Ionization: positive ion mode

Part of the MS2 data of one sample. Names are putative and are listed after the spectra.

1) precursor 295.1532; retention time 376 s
127.0388 (100, C6H7O3+), 277.1430 (89, C16H21O4+), 295.1527 (84, precursor), 231.1375 (58, C15H19O2+), 249.1479 (52, C15H21O3+), 217.1221 (45, C14H17O2+), 259.1321 (44, C16H19O3+), 109.0646 (42, C7H9O+), 189.1271 (33, C13H17O+), 235.1320 (32, C14H19O3+), 123.0803 (31, C8H11O+), 107.0853 (28, C8H11+), 159.1169 (28, C12H15+), 99.0440 (28, C5H7O2+), 135.0802 (27, C9H11O+), 263.1259 (27), 95.0489 (26, C6H7O+), 161.0961 (26, C11H13O+)
2) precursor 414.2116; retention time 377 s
361.1639 (100, C20H25O6+), 379.1748 (100, C20H27O7+), 333.1689 (76, C19H25O5+), 315.1578 (51, C19H23O4+), 287.1631 (50, C18H23O3+), 397.1869 (45), 343.1527 (41, C20H23O5+), 351.1798 (33, C19H27O6+), 319.1535 (25, C18H23O5+), 379.1358 (25), 373.1634 (22), 351.1422 (22, C18H23O7+), 365.1592 (20, C19H25O7+), 297.1473 (20, C19H21O3+), 273.1481 (20, C17H21O3+), 123.0802 (19, C8H11O+), 107.0853 (19, C8H11+), 343.1894 (18)
3) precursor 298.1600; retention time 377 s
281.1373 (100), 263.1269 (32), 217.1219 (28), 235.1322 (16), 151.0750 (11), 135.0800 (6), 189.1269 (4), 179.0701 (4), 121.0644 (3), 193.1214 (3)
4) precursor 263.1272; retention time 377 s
263.1271 (100, precursor), 217.1219 (94, C14H17O2+), 245.1151 (45), 245.1530 (43), 151.0753 (37, C9H11O2+), 175.1113 (33, C12H15O+), 203.1057 (30, C13H15O2+), 171.1162 (30, C13H15+), 105.0698 (25, C8H9+), 199.1114 (25, C14H15O+), 161.0961 (25, C11H13O+), 119.0852 (24, C9H11+), 157.1008 (24, C12H13+), 133.1011 (23, C10H13+), 203.1431 (21), 189.1271 (20, C13H17O+), 121.0646 (20, C8H9O+), 107.0853 (20, C8H11+)
5) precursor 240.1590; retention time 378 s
223.1324 (100, C13H19O3+), 205.1218 (43, C13H17O2+), 240.1578 (31, precursor), 139.0750 (27, C8H11O2+), 149.0594 (21), 111.0802 (19, C7H11O+), 177.1270 (17, C12H17O+), 123.0801 (14, C8H11O+), 83.0491 (13, C5H7O+), 167.0699 (12, C9H11O3+), 93.0697 (11, C7H9+), 95.0853 (9, C7H11+), 121.0645 (9, C8H9O+), 113.0594 (8, C6H9O2+), 208.1329 (7, C12H18NO2+), 159.1164 (5, C12H15+), 163.1111 (4, C11H15O+), 125.0958 (4, C8H13O+)
6) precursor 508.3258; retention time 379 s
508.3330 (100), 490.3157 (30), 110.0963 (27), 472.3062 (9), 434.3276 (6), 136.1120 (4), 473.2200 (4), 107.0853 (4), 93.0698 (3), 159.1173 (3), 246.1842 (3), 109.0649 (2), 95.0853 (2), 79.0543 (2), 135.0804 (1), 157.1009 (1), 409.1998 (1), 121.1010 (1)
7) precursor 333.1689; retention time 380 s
333.1682 (100, precursor), 315.1582 (50, C19H23O4+), 269.1531 (27, C18H21O2+), 287.1635 (22, C18H23O3+), 301.1183 (22), 297.1476 (21, C19H21O3+), 109.0646 (17, C7H9O+), 315.1187 (17), 171.1166 (16, C13H15+), 107.0853 (15, C8H11+), 119.0856 (14, C9H11+), 157.1016 (14, C12H13+), 273.1483 (14, C17H21O3+), 105.0697 (14, C8H9+), 145.1007 (14, C11H13+), 143.0849 (13, C11H11+), 213.1268 (13, C15H17O+), 255.1363 (13)
8) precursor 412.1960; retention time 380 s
377.1584 (100, C20H25O7+), 331.1526 (51, C19H23O5+), 395.1669 (48), 359.1476 (44, C20H23O6+), 359.1850 (42), 377.1964 (36), 349.1634 (36, C19H25O6+), 285.1478 (32, C18H21O3+), 313.1420 (32, C19H21O4+), 303.1581 (31, C18H23O4+), 131.0701 (29, C6H11O3+), 331.1906 (27), 313.1788 (26), 341.1741 (24), 257.1528 (18, C17H21O2+), 317.1374 (18, C18H21O5+), 341.1372 (17, C20H21O5+), 335.1467 (16)
9) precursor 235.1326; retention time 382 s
235.1311 (100, precursor), 159.1166 (42, C12H15+), 189.1267 (39, C13H17O+), 175.1113 (36, C12H15O+), 123.0802 (36, C8H11O+), 217.1206 (31), 203.1052 (28), 119.0853 (22, C9H11+), 217.0857 (22), 157.1008 (21, C12H13+), 105.0697 (21, C8H9+), 133.1007 (17, C10H13+), 131.0851 (16, C10H11+), 95.0853 (16, C7H11+), 161.0955 (16, C11H13O+), 147.1161 (15, C11H15+), 189.0907 (14, C12H13O2+), 171.1160 (13, C13H15+)
10) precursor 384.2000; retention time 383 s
349.1647 (100, C19H25O6+), 117.0907 (72, C6H13O2+), 367.1753 (54, C19H27O7+), 331.1536 (51, C19H23O5+), 303.1578 (50, C18H23O4+), 321.1699 (35, C18H25O5+), 175.1328 (31, C9H19O3+), 285.1481 (30, C18H21O3+), 349.2017 (25), 331.1906 (24), 367.2670 (20), 257.1533 (20, C17H21O2+), 313.1429 (20, C19H21O4+), 115.0751 (17, C6H11O2+), 335.1455 (16), 289.1431 (16, C17H21O4+), 307.1531 (15, C17H23O5+), 343.1526 (15)
11) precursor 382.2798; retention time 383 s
115.0751 (100, C6H11O2+), 117.0908 (44, C6H13O2+), 347.1479 (30), 347.1853 (25), 365.1582 (24), 97.0646 (23, C6H9O+), 329.1742 (21), 329.1373 (16), 175.1326 (14, C9H19O3+), 319.1532 (14), 301.1426 (14), 301.1786 (11), 365.1964 (11), 231.1590 (9), 319.1905 (7), 283.1682 (7), 311.1628 (7), 273.1476 (7)
12) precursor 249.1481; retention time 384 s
249.1482 (100, precursor), 231.1366 (46, C15H19O2+), 203.1058 (28, C13H15O2+), 189.1266 (25, C13H17O+), 231.0997 (24), 145.1010 (21, C11H13+), 203.1420 (21, C14H19O+), 161.0955 (20, C11H13O+), 189.0901 (20, C12H13O2+), 213.1274 (18, C15H17O+), 125.0596 (17, C7H9O2+), 95.0489 (16, C6H7O+), 123.0439 (16, C7H7O2+), 119.0852 (16, C9H11+), 147.0799 (16, C10H11O+), 175.1108 (15, C12H15O+), 165.0910 (15, C10H13O2+), 105.0698 (14, C8H9+)
13) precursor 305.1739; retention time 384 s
243.1372 (100, C16H19O2+), 305.1739 (65, precursor), 287.1636 (49, C18H23O3+), 199.1110 (40, C14H15O+), 215.1063 (32, C14H15O2+), 109.0646 (20, C7H9O+), 159.0801 (20, C11H11O+), 135.0800 (20, C9H11O+), 245.1532 (17, C16H21O2+), 269.1528 (17, C18H21O2+), 177.0900 (16, C11H13O2+), 171.0804 (16, C12H11O+), 147.0799 (16, C10H11O+), 187.1112 (15, C13H15O+), 259.1677 (15), 99.0439 (15, C5H7O2+), 287.1287 (15), 157.1009 (15, C12H13+)
14) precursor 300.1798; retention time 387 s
283.1531 (100, C15H23O5+), 155.1064 (55, C9H15O2+), 265.1428 (41, C15H21O4+), 223.1324 (32, C13H19O3+), 225.1116 (21, C12H17O4+), 181.0856 (18, C10H13O3+), 113.0959 (13, C7H13O+), 181.1217 (10, C11H17O2+), 205.1219 (10, C13H17O2+), 247.1324 (9, C15H19O3+), 219.1376 (8, C14H19O2+), 207.1013 (8, C12H15O3+), 97.0646 (8, C6H9O+), 113.0595 (7, C6H9O2+), 107.0853 (7, C8H11+), 300.1770 (7, precursor), 111.0802 (6, C7H11O+), 123.0801 (6, C8H11O+)
15) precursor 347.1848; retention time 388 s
347.1841 (100, precursor), 329.1745 (29, C20H25O4+), 283.1688 (13, C19H23O2+), 329.1375 (13), 311.1636 (11, C20H23O3+), 157.1005 (10, C12H13+), 301.1784 (10, C19H25O3+), 171.1166 (10, C13H15+), 283.1330 (9, C18H19O3+), 173.0961 (9, C12H13O+), 175.1109 (9, C12H15O+), 255.1375 (8, C17H19O2+), 159.1168 (8, C12H15+), 95.0490 (8, C6H7O+), 287.1628 (8, C18H23O3+), 121.1012 (8, C9H13+), 213.1270 (8, C15H17O+), 301.1428 (8, C18H21O4+)
16) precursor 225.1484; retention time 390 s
121.1009 (100, C9H13+), 207.1376 (42, C13H19O2+), 225.1478 (23, precursor), 161.1322 (14, C12H17+), 149.0958 (10, C10H13O+), 179.1426 (10, C12H19O+), 109.1010 (8, C8H13+), 123.0802 (7, C8H11O+), 119.0854 (7, C9H11+), 107.0853 (6, C8H11+), 95.0853 (5, C7H11+), 99.0439 (5, C5H7O2+), 147.1166 (5, C11H15+), 105.0698 (5, C8H9+), 165.0907 (5, C10H13O2+), 189.1270 (4, C13H17O+), 109.0645 (4, C7H9O+), 165.1270 (4, C11H17O+)
17) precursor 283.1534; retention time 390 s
181.0856 (100, C10H13O3+), 223.1320 (89, C13H19O3+), 265.1429 (79, C15H21O4+), 125.0959 (77, C8H13O+), 155.1064 (70, C9H15O2+), 107.0853 (64, C8H11+), 113.0594 (58, C6H9O2+), 225.1115 (45, C12H17O4+), 181.1216 (42, C11H17O2+), 113.0958 (41, C7H13O+), 205.1219 (39, C13H17O2+), 283.1533 (39, precursor), 111.0802 (35, C7H11O+), 219.1379 (34, C14H19O2+), 177.1273 (33, C12H17O+), 247.1320 (32, C15H19O3+), 123.0801 (31, C8H11O+), 163.1113 (30, C11H15O+)
18) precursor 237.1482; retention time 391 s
237.1480 (100, precursor), 159.1166 (25, C12H15+), 219.1374 (13, C14H19O2+), 181.0856 (12), 177.1270 (10, C12H17O+), 163.0751 (8, C10H11O2+), 135.0801 (6, C9H11O+), 111.0803 (6, C7H11O+), 109.0646 (5, C7H9O+), 121.0644 (5, C8H9O+), 107.0853 (5, C8H11+), 137.0595 (5, C8H9O2+), 133.1007 (5, C10H13+), 93.0697 (5, C7H9+), 131.0853 (5, C10H11+), 173.1323 (5, C13H17+), 191.1062 (4, C12H15O2+), 99.0437 (4)
19) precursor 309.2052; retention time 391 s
111.0802 (100, C7H11O+), 155.1063 (85, C9H15O2+), 309.2048 (62, precursor), 291.1947 (50, C18H27O3+), 137.0958 (39, C9H13O+), 95.0854 (30, C7H11+), 113.0958 (29, C7H13O+), 97.0646 (22, C6H9O+), 291.1583 (19), 93.0697 (17, C7H9+), 119.0853 (17, C9H11+), 245.1536 (17, C16H21O2+), 109.1010 (17, C8H13+), 215.1425 (15, C15H19O+), 139.0749 (14, C8H11O2+), 135.1163 (14, C10H15+), 107.0852 (13, C8H11+), 273.1826 (12)
20) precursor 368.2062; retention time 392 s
333.1687 (100, C19H25O5+), 190.1585 (95, C13H20N+), 351.1796 (75, C19H27O6+), 315.1578 (55, C19H23O4+), 287.1631 (51, C18H23O3+), 305.1736 (41, C18H25O4+), 351.1421 (36), 333.1316 (34), 333.2055 (31), 305.1372 (27, C17H21O5+), 273.1476 (23, C17H21O3+), 315.1949 (22), 269.1527 (22, C18H21O2+), 297.1479 (21, C19H21O3+), 259.1681 (20, C17H23O2+), 245.1535 (19, C16H21O2+), 291.1579 (17, C17H23O4+), 135.0803 (16, C9H11O+)

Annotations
1 (295.1532): Ion C16H23O5+, likely [M+H]+ of C16H22O5; structure open.
2 (414.2116): Ion C20H32NO8+, likely [M+NH4]+ of C20H28O8; structure open.
3 (298.1600): No confident match or formula.
4 (263.1272): Composition C15H19O4+; not identified further.
5 (240.1590): Composition C13H22NO3+; not identified further.
6 (508.3258): Not annotated.
7 (333.1689): Composition C19H25O5+; not identified further.
8 (412.1960): Ion C20H30NO8+, likely [M+NH4]+ of C20H26O8; structure open.
9 (235.1326): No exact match. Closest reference: artemisinin, CC1CCC2C(C)C(=O)OC3OC4(C)CCC1C32OO4 ([M+H-H2O]+ 265.1434), shifted by -30.0106 (-CH2O). That gives C14H19O3+. The link is tentative.
10 (384.2000): Ion C19H30NO7+, likely [M+NH4]+ of C19H26O7; structure open.
11 (382.2798): Ion C18H40NO7+, likely [M+NH4]+ of C18H36O7; structure open.
12 (249.1481): Ion C15H21O3+, likely [M+H]+ of C15H20O3; structure open.
Candidates for C15H20O3 [M+H]+, with the chance of each: 0.16 parthenolide, C=C1C(=O)OC2C1CCC(C)=CCCC1(C)OC21; 0.06 CC1=CCCC2(C)OC2C(=O)C2C(C)=COC2C1; 0.05 Glechomafuran, Cc1coc2c1CC1OC1(C)CCC1OC1(C)C2; 0.04 CC1=CCC2=C(C)C(=O)OC2OCC(C)=CCC1; 0.04 Cc1coc2c1CCC1(C)OC1CC1OC1(C)C2; 0.65 not listed
13 (305.1739): Composition C18H25O4+; not identified further.
14 (300.1798): Ion C15H26NO5+, likely [M+NH4]+ of C15H22O5; structure open.
15 (347.1848): Composition C20H27O5+; not identified further.
16 (225.1484): Ion C13H21O3+, likely [M+H]+ of C13H20O3; structure open.
17 (283.1534): Composition C15H23O5+; not identified further.
18 (237.1482): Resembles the [M+H]+ spectrum of parthenolide (C=C1C(=O)OC2C1CCC(C)=CCCC1(C)OC21, m/z 249.1485); the precursor differs by -C. Formula C14H20O3, [M+H]+. The formula is firmer than the structure.
19 (309.2052): Composition C18H29O4+; not identified further.
20 (368.2062): Composition C19H30NO6+; not identified further.
